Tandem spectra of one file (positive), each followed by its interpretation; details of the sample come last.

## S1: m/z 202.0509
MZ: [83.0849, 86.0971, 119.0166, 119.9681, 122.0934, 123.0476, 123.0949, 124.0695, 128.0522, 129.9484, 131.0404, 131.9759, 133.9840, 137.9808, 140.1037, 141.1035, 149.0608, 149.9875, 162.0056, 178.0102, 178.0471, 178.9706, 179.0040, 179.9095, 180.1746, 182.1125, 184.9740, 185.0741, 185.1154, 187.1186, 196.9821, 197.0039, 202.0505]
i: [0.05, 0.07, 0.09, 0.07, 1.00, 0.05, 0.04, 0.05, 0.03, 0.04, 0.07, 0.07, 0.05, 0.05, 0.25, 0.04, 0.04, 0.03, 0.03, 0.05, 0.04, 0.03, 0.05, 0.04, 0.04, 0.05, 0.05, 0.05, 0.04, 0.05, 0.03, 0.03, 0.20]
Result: Peaks explained: 122.0934 C6H13NNa+, 119.0166 C4H7O2S+, 86.0971 C5H12N+, 83.0849 C6H11+. Best structure, with high confidence: Cyclamate, O=S(=O)(O)NC1CCCCC1 (C6H13NO3S, [M+Na]+). RT = 49 s.
Candidates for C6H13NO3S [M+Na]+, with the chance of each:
Cyclamate, O=S(=O)(O)NC1CCCCC1 (100%)
none of these (0%)

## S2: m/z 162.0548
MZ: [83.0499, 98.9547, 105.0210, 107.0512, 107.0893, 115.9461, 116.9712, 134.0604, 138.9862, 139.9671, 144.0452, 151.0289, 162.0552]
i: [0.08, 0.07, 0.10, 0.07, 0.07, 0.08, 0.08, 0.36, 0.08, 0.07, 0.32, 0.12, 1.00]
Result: Fragment formulas: 144.0452 C9H6NO+, 134.0604 C8H8NO+. Likely formula C9H7NO2 ([M+H]+, ion C9H8NO2+). RT = 90 s.
Candidates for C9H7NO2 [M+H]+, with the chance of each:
3,6-dihydroquinoline-4,5-dione, O=C1CC=CC2=C1C(=O)CC=N2 (6%)
1,7-dihydroquinoline-2,8-dione, O=C1CC=Cc2ccc(=O)[nH]c21 (6%)
6H-1,5-benzoxazepin-7-one, O=C1C=CC2=C(C1)N=CC=CO2 (6%)
Quinoline-4,8-diol, Oc1ccnc2c(O)cccc12 (6%)
Jineol, Oc1cnc2c(O)cccc2c1 (4%)
none of these (72%)

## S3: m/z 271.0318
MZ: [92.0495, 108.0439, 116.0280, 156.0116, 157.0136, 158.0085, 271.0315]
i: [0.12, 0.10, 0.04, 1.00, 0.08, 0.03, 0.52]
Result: Fragments: 156.0116 C6H6NO2S+, 92.0495 C6H6N+. C9H10N4O2S2, seen as [M+H]+. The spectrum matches sulfamethizole, Cc1nnc(NS(=O)(=O)c2ccc(N)cc2)s1 (MSI level 2). Stereochemistry is not determined. RT = 131 s

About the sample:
Source: Homo sapiens
Acquired on: impact
Preparation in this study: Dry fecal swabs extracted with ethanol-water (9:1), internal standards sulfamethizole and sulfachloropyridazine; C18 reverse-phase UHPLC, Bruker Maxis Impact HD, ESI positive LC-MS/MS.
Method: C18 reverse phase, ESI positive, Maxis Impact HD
Material: feces
Time: day 2
Extract: ethanol-water (9:1)
Clinical group: healthy
Data set: Malawi Legume Study
Tags: Stool, metabolomics
